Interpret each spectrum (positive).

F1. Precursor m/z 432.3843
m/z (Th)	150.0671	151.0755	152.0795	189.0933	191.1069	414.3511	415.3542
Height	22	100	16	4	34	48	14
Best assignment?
Ion formula C28H50NO2+; adduct and structure open. Likely class: Prenol lipids. It comes off at 635 s.
Structure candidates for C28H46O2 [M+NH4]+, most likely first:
- CC(C)=CCCC(C)CCCC(C)CCCC1(C)CCc2cc(O)c(C)c(C)c2O1, p=0.06
- CC(C)=CCCC(C)CCCC(C)CCCC1(C)CCc2c(C)c(O)cc(C)c2O1, p=0.04
- something else, p=0.90

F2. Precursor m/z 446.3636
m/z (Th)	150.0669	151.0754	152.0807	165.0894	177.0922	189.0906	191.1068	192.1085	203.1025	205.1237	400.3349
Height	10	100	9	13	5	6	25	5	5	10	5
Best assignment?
Ion formula C28H48NO3+; adduct and structure open. It comes off at 600 s.

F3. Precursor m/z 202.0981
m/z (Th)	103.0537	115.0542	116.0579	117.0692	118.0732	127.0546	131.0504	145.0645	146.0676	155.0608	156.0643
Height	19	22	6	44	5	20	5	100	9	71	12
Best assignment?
Ion formula C11H12N3O+; adduct and structure open. It comes off at 191 s.

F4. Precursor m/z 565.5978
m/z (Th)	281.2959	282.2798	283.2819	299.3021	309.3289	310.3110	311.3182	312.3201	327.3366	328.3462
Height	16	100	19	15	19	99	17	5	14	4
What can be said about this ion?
Likely formula C37H76N2O ([M+H]+, ion C37H77N2O+). It comes off at 843 s.

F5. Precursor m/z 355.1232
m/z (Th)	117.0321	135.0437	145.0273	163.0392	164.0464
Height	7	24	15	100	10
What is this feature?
Likely formula C20H18O6 ([M+H]+, ion C20H19O6+). Likely class: Cinnamic acids and derivatives. It comes off at 36 s.
Structure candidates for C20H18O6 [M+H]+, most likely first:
- COc1cc(C=CC(=O)CC(=O)C=Cc2ccc(O)c(O)c2)ccc1O, p=0.40
- O=C(C=Cc1ccc(O)c(O)c1)OCC(=O)OCC=Cc1ccccc1 (in silico), p=0.03
- something else, p=0.57

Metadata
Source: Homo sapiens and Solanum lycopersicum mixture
Mass spectrometer: maXis
Sample: material: mixture of human serum (NIST SRM 1950), human fecal extracts and tomato seedling extract; extract: 70/30 methanol/water, SPE Oasis HLB; serum percent: 0
Project: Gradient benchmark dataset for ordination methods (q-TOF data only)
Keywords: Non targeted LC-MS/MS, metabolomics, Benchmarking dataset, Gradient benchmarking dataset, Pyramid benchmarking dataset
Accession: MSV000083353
